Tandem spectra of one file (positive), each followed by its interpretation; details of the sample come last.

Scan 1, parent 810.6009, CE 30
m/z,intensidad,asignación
60.0815,30,
86.0970,153,C5H12N+
125.0000,87,C2H6O4P+
184.0734,999,C5H15NO4P+
810.6010,198,C46H85NO8P+ precursor
Annotation: Lipid: PC 38:4 (C46H84NO8P, [M+H]+). Only the total of carbons and double bonds is known.

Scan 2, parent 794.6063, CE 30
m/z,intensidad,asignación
60.0815,38,
86.0970,182,C5H12N+
114.1280,123,C7H16N+
124.9999,95,C2H6O4P+
184.0733,999,C5H15NO4P+
794.6061,127,C46H85NO7P+ precursor
Annotation: Lipid: PC O-38:5 (C46H84NO7P, [M+H]+). Sum composition; the individual chains are not resolved.

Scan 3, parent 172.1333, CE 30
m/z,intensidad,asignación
55.0550,47,C4H7+ loss of C5H11NO2
59.0499,52,C3H7O+ loss of C6H11NO
67.0550,720,C5H7+ loss of C4H11NO2
81.0706,70,C6H9+ loss of C3H9NO2
83.0862,76,C6H11+ loss of C3H7NO2
95.0861,73,C7H11+ loss of C2H7NO2
109.1016,999,C8H13+ loss of CH5NO2
119.0858,78,C9H11+ loss of 2 H2O + NH3
137.0964,54,C9H13O+ loss of H2O + NH3
155.1068,75,C9H15O2+ loss of NH3
Annotation: Composition C9H18NO2+; not identified further. (p = 1.00).

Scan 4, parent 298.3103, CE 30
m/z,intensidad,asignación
57.0705,49,C4H9+
69.0704,25,C5H9+
71.0862,47,C5H11+
83.0859,41,C6H11+
85.1017,22,C6H13+
88.0762,60,C4H10NO+
95.0858,31,C7H11+
97.1015,22,C7H13+
102.0917,34,C5H12NO+ loss of C14H28
298.3100,999,C19H40NO+ precursor
Annotation: Likely formula C19H39NO ([M+H]+, ion C19H40NO+). Likely class: Fatty Acyls. (p = 0.92).
Candidates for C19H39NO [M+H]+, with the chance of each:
N-methyloctadecanamide, CCCCCCCCCCCCCCCCCC(=O)NC (0.49)
nonadecanamide, CCCCCCCCCCCCCCCCCCC(N)=O (0.07)
other (0.44)

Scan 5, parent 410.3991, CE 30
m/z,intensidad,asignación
57.0705,84,C4H9+
59.0610,244,
67.0549,51,C5H7+
69.0704,80,C5H9+
71.0861,52,C5H11+
81.0704,154,C6H9+
95.0858,128,C7H11+
172.1695,999,C10H22NO+
209.1994,56,
410.3989,888,C26H52NO2+ precursor
Annotation: Composition C26H52NO2+; not identified further. (p = 0.92).

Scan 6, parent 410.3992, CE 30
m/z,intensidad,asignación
57.0706,69,C4H9+
59.0611,48,
67.0549,52,C5H7+
69.0705,34,
71.0862,48,C5H11+
81.0705,94,C6H9+
85.1018,26,
95.0861,123,C7H11+
172.1696,999,C10H22NO+
410.3992,858,C26H52NO2+ precursor
Annotation: Composition C26H52NO2+; not identified further. (p = 0.92).

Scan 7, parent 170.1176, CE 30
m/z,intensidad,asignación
55.0551,489,C4H7+ loss of C5H9NO2
79.0550,571,C6H7+ loss of C3H9NO2
83.0863,725,C6H11+ loss of C3H5NO2
93.0706,479,C7H9+ loss of C2H7NO2
97.1018,828,C7H13+ loss of C2H3NO2
107.0861,999,C8H11+ loss of CH5NO2
124.1125,372,C8H14N+ loss of CH2O2
125.0965,867,C8H13O+ loss of CH3NO
135.0807,631,C9H11O+ loss of H2O + NH3
170.1178,467,C9H16NO2+ precursor
Annotation: Composition C9H16NO2+; not identified further. (p = 1.00).

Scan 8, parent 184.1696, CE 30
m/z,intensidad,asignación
69.0705,981,C5H9+ loss of C6H13NO
83.0860,999,C6H11+ loss of C5H11NO
93.0703,270,C7H9+ loss of C4H13NO
97.0651,273,C6H9O+ loss of C5H13N
100.0760,255,C5H10NO+ loss of C6H12
111.0807,265,C7H11O+ loss of C4H11N
114.0915,333,C6H12NO+ loss of C5H10
149.1323,945,C11H17+ loss of H2O + NH3
167.1429,580,C11H19O+ loss of NH3
184.1694,970,C11H22NO+ precursor
Annotation: Composition C11H22NO+; not identified further. (p = 0.99).

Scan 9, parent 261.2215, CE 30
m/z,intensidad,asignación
79.0549,278,C6H7+ loss of C12H22O
81.0705,313,C6H9+ loss of C12H20O
93.0705,512,C7H9+ loss of C11H20O
95.0861,275,C7H11+ loss of C11H18O
107.0859,405,C8H11+ loss of C10H18O
121.1014,377,C9H13+ loss of C9H16O
135.1170,270,C10H15+ loss of C8H14O
149.1326,233,C11H17+ loss of C7H12O
243.2108,393,C18H27+ loss of H2O
261.2214,999,C18H29O+ precursor
Annotation: Composition C18H29O+; not identified further. (p = 1.00).

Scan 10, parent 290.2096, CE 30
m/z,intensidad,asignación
93.0706,11,C7H9+ loss of C9H20NNaO2
109.1015,11,C8H13+ loss of C8H16NNaO2
119.0857,13,C9H11+ loss of C7H18NNaO2
133.1012,14,C10H13+ loss of C6H16NNaO2
147.0803,14,C10H11O+ loss of C6H18NNaO
161.0965,14,
231.1745,14,C16H23O+ loss of H6NNaO
255.1747,13,
273.1844,40,C16H26NaO2+ loss of NH3
290.2092,999,C16H29NNaO2+ precursor
Annotation: Composition C16H29NNaO2+; not identified further. Another ion of the same compound would help confirm this. (p = 0.94).

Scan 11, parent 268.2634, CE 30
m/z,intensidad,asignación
55.0550,54,C4H7+
57.0707,39,C4H9+
69.0706,64,C5H9+ loss of C12H25NO
81.0705,29,C6H9+ loss of C11H25NO
83.0862,73,C6H11+ loss of C11H23NO
88.0763,52,C4H10NO+ loss of C13H24
95.0861,32,C7H11+ loss of C10H23NO
97.1017,51,C7H13+ loss of C10H21NO
102.0918,37,C5H12NO+ loss of C12H22
268.2635,999,C17H34NO+ precursor
Annotation: Composition C17H34NO+; not identified further. Likely class: Fatty Acyls. (p = 1.00).

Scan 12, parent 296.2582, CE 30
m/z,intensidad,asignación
57.0706,276,C4H9+
67.0550,341,C5H7+
69.0706,270,C5H9+
81.0705,434,C6H9+
95.0861,477,C7H11+
109.1016,309,C8H13+ loss of C10H21NO2
135.1170,255,C10H15+ loss of C8H19NO2
261.2213,337,C18H29O+ loss of H2O + NH3
279.2321,999,C18H31O2+ loss of NH3
296.2587,462,C18H34NO2+ precursor
Annotation: Composition C18H34NO2+; not identified further. (p = 1.00).

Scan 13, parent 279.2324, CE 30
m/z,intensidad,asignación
57.0707,395,C4H9+
67.0549,937,C5H7+
69.0706,507,C5H9+
81.0705,999,C6H9+ loss of C12H22O2
95.0861,955,C7H11+ loss of C11H20O2
109.1015,613,C8H13+ loss of C10H18O2
135.1168,400,C10H15+ loss of C8H16O2
149.0234,567,
153.1273,409,C10H17O+ loss of C8H14O
279.2318,541,C18H31O2+ precursor
Annotation: Composition C18H31O2+; not identified further. (p = 1.00).

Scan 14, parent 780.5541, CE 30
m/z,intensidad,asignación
60.0815,39,
86.0970,184,C5H12N+
125.0000,100,C2H6O4P+
184.0734,999,C5H15NO4P+
780.5538,169,C44H79NO8P+ precursor
Annotation: Fragments are those of a phosphatidylcholine. Mass fits PC 36:5, C44H78NO8P, as [M+H]+.

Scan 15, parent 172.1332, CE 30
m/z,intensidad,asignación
67.0549,619,C5H7+ loss of C4H11NO2
72.0450,141,
81.0704,59,C6H9+ loss of C3H9NO2
83.0861,95,C6H11+ loss of C3H7NO2
89.0714,142,
90.0749,51,
95.0860,85,C7H11+ loss of C2H7NO2
109.1016,999,C8H13+ loss of CH5NO2
112.1124,49,
119.0858,82,C9H11+ loss of 2 H2O + NH3
Annotation: Composition C9H18NO2+; not identified further. (p = 1.00).

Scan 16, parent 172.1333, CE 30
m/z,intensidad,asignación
55.0550,53,C4H7+ loss of C5H11NO2
59.0499,49,C3H7O+ loss of C6H11NO
67.0549,677,C5H7+ loss of C4H11NO2
81.0705,69,C6H9+ loss of C3H9NO2
83.0862,71,C6H11+ loss of C3H7NO2
95.0861,75,C7H11+ loss of C2H7NO2
109.1016,999,C8H13+ loss of CH5NO2
119.0858,61,C9H11+ loss of 2 H2O + NH3
137.0962,55,C9H13O+ loss of H2O + NH3
155.1067,87,C9H15O2+ loss of NH3
Annotation: Composition C9H18NO2+; not identified further. (p = 1.00).

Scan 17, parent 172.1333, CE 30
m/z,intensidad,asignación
55.0550,44,C4H7+ loss of C5H11NO2
59.0499,50,C3H7O+ loss of C6H11NO
67.0550,720,C5H7+ loss of C4H11NO2
81.0706,72,C6H9+ loss of C3H9NO2
83.0862,70,C6H11+ loss of C3H7NO2
95.0861,75,C7H11+ loss of C2H7NO2
109.1016,999,C8H13+ loss of CH5NO2
119.0858,62,C9H11+ loss of 2 H2O + NH3
137.0962,42,C9H13O+ loss of H2O + NH3
155.1067,89,C9H15O2+ loss of NH3
Annotation: Composition C9H18NO2+; not identified further. (p = 1.00).

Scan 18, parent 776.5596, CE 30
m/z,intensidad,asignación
67.0549,233,C5H7+
79.0548,209,C6H7+
81.0705,172,C6H9+
91.0548,209,C7H7+
93.0704,195,C7H9+
95.0860,127,C7H11+
105.0702,110,C8H9+
294.3154,120,
385.2736,999,C18H42O6P+
392.2921,472,
Annotation: Composition C45H79NO7P+; not identified further. (p = 0.99).

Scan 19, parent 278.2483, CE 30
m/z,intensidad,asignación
67.0550,605,C5H7+
81.0707,999,C6H9+ loss of C12H23NO
93.0706,361,C7H9+ loss of C11H23NO
95.0862,876,C7H11+ loss of C11H21NO
107.0861,394,C8H11+ loss of C10H21NO
109.1017,493,C8H13+ loss of C10H19NO
121.1016,353,C9H13+ loss of C9H19NO
243.2111,569,C18H27+ loss of H2O + NH3
261.2218,989,C18H29O+ loss of NH3
278.2484,758,C18H32NO+ precursor
Annotation: Composition C18H32NO+; not identified further. (p = 0.96).

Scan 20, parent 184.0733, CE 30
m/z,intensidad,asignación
60.0814,97,C3H10N+ loss of C2H5O4P
86.0971,553,C5H12N+ loss of H3PO4
104.1074,44,C5H14NO+ loss of HPO3
124.9999,287,C2H6O4P+ loss of C3H9N
139.1231,65,
175.8707,34,
184.0733,999,C5H15NO4P+ precursor
Annotation: Composition C5H15NO4P+; not identified further. May be an in-source fragment. (p = 1.00).

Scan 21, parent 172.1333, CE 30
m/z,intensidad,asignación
55.0550,40,C4H7+ loss of C5H11NO2
59.0500,59,C3H7O+ loss of C6H11NO
67.0550,691,C5H7+ loss of C4H11NO2
81.0706,68,C6H9+ loss of C3H9NO2
83.0863,68,C6H11+ loss of C3H7NO2
95.0862,70,C7H11+ loss of C2H7NO2
109.1017,999,C8H13+ loss of CH5NO2
119.0859,65,C9H11+ loss of 2 H2O + NH3
137.0964,56,C9H13O+ loss of H2O + NH3
155.1069,103,C9H15O2+ loss of NH3
Annotation: Composition C9H18NO2+; not identified further. (p = 1.00).

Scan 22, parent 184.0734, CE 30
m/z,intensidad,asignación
60.0816,143,C3H10N+ loss of C2H5O4P
68.9020,25,
68.9625,31,
71.0737,35,
86.0971,645,C5H12N+ loss of H3PO4
102.0920,25,
119.9753,27,
125.0001,482,C2H6O4P+ loss of C3H9N
139.1231,40,
184.0735,999,C5H15NO4P+ precursor
Annotation: Composition C5H15NO4P+; not identified further. May be an in-source fragment. (p = 1.00).

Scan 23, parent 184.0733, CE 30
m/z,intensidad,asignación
52.0148,69,
60.0815,102,C3H10N+ loss of C2H5O4P
68.9630,89,
86.0970,516,C5H12N+ loss of H3PO4
102.0458,89,
117.0720,101,
125.0000,383,C2H6O4P+ loss of C3H9N
139.1224,120,
184.0734,999,C5H15NO4P+ precursor
Annotation: Composition C5H15NO4P+; not identified further. May be an in-source fragment. (p = 0.99).

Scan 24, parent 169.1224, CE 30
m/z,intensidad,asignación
55.0550,291,C4H7+ loss of C6H10O2
57.0707,159,C4H9+ loss of C6H8O2
67.0550,591,C5H7+ loss of C5H10O2
68.9979,148,C3HO2+ loss of C7H16
71.0135,603,C3H3O2+ loss of C7H14
71.0499,116,C4H7O+ loss of C6H10O
81.0706,999,C6H9+ loss of C4H8O2
99.0446,163,C5H7O2+ loss of C5H10
113.0602,276,C6H9O2+ loss of C4H8
169.1225,959,C10H17O2+ precursor
Annotation: Composition C10H17O2+; not identified further. (p = 1.00).

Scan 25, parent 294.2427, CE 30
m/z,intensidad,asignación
67.0549,304,C5H7+
79.0549,241,C6H7+
81.0705,461,C6H9+
93.0705,358,C7H9+
95.0861,280,C7H11+ loss of C11H21NO2
107.0859,262,C8H11+ loss of C10H21NO2
133.1012,240,C10H13+ loss of C8H19NO2
135.1169,240,C10H15+ loss of C8H17NO2
277.2163,999,C18H29O2+ loss of NH3
294.2425,607,C18H32NO2+ precursor
Annotation: Composition C18H32NO2+; not identified further. (p = 0.98).

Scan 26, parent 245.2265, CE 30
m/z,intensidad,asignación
81.0706,151,C6H9+ loss of C12H20
95.0861,168,C7H11+ loss of C11H18
119.0859,157,C9H11+ loss of C9H18
121.1015,156,C9H13+ loss of C9H16
133.1014,238,C10H13+ loss of C8H16
147.1169,208,C11H15+ loss of C7H14
161.1327,226,C12H17+ loss of C6H12
163.1483,130,C12H19+ loss of C6H10
175.1482,162,C13H19+ loss of C5H10
245.2265,999,C18H29+ precursor
Annotation: Composition C18H29+; not identified further. (p = 1.00).

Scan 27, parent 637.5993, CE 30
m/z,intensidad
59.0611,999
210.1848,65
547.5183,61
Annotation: Unassigned.

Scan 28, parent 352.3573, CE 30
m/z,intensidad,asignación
55.0549,122,C4H7+
57.0706,108,C4H9+
69.0705,63,C5H9+
71.0861,96,C5H11+
85.1017,53,C6H13+
95.0860,66,C7H11+
97.1016,124,C7H13+
114.1279,587,C7H16N+
256.2632,65,
352.3568,999,C23H46NO+ precursor
Annotation: Composition C23H46NO+; not identified further. (p = 0.99).

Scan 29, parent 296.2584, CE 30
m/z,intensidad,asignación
57.0706,556,C4H9+
67.0549,548,C5H7+
69.0705,364,C5H9+
81.0705,448,C6H9+
95.0861,649,C7H11+
121.1014,370,C9H13+ loss of C9H21NO2
135.1170,334,C10H15+ loss of C8H19NO2
142.1591,490,
279.2319,999,C18H31O2+ loss of NH3
296.2584,623,C18H34NO2+ precursor
Annotation: Composition C18H34NO2+; not identified further. Likely class: Fatty Acyls. (p = 0.99).

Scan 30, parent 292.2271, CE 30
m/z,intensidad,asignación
67.0550,200,C5H7+
81.0706,222,C6H9+
93.0706,224,C7H9+ loss of C11H21NO2
107.0860,254,C8H11+ loss of C10H19NO2
149.0962,182,C10H13O+ loss of C8H17NO
163.1120,239,C11H15O+ loss of C7H15NO
170.1178,465,C9H16NO2+ loss of C9H14
257.1901,284,C18H25O+ loss of H2O + NH3
275.2008,999,C18H27O2+ loss of NH3
292.2278,698,C18H30NO2+ precursor
Annotation: Ion formula probably C18H30NO2+. (p = 0.80).

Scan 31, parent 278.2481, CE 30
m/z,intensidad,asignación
67.0549,681,C5H7+
81.0705,999,C6H9+ loss of C12H23NO
95.0860,910,C7H11+ loss of C11H21NO
107.0858,290,C8H11+ loss of C10H21NO
109.1015,619,C8H13+ loss of C10H19NO
121.1014,298,C9H13+ loss of C9H19NO
123.1170,382,C9H15+ loss of C9H17NO
243.2106,369,
261.2212,812,
278.2478,705,C18H32NO+ precursor
Annotation: Composition C18H32NO+; not identified further. (p = 0.98).

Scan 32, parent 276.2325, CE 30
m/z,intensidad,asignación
93.0706,391,C7H9+ loss of C11H21NO
121.1017,341,C9H13+ loss of C9H17NO
133.1015,354,C10H13+ loss of C8H17NO
135.1170,325,C10H15+ loss of C8H15NO
147.1170,341,C11H15+ loss of C7H15NO
161.1328,626,C12H17+ loss of C6H13NO
175.1483,581,C13H19+ loss of C5H11NO
241.1952,497,C18H25+ loss of H2O + NH3
259.2059,932,C18H27O+ loss of NH3
276.2325,999,C18H30NO+ precursor
Annotation: Composition C18H30NO+; not identified further. (p = 0.98).

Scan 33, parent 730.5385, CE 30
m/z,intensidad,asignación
60.0814,39,
86.0969,202,C5H12N+
124.9999,87,C2H6O4P+
184.0732,999,C5H15NO4P+
730.5383,146,C40H77NO8P+ precursor
Annotation: phosphatidylcholine; PC 32:2; C40H76NO8P; [M+H]+. Sum composition; the individual chains are not resolved.

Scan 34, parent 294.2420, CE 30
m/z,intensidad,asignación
57.0707,229,C4H9+
67.0549,164,C5H7+
69.0707,176,C5H9+
81.0707,149,C6H9+
93.0705,160,C7H9+
95.0863,154,C7H11+ loss of C11H21NO2
179.1430,327,C12H19O+ loss of C6H13NO
259.2054,166,
277.2164,999,C18H29O2+ loss of NH3
294.2429,516,C18H32NO2+ precursor
Annotation: Composition C18H32NO2+; not identified further. (p = 1.00).

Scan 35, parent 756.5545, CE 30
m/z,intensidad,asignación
60.0814,31,
86.0970,167,C5H12N+
125.0000,89,C2H6O4P+
184.0732,999,C5H15NO4P+
756.5535,146,C42H79NO8P+ precursor
Annotation: [M+H]+ of PC 34:3, C42H78NO8P (rule-based lipid annotation).

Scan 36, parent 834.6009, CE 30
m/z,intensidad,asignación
60.0815,36,
86.0971,189,C5H12N+
125.0000,94,C2H6O4P+
184.0734,999,C5H15NO4P+
834.6005,83,C48H85NO8P+ precursor
Annotation: Lipid: PC 40:6 (C48H84NO8P, [M+H]+). Sum composition; the individual chains are not resolved.

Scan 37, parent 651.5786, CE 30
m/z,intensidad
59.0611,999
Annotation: Not annotated.

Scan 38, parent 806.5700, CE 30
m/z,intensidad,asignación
60.0815,35,
86.0970,159,C5H12N+
125.0000,81,C2H6O4P+
184.0733,999,C5H15NO4P+
806.5697,169,C46H81NO8P+ precursor
Annotation: [M+H]+ of PC 38:6, C46H80NO8P (rule-based lipid annotation).
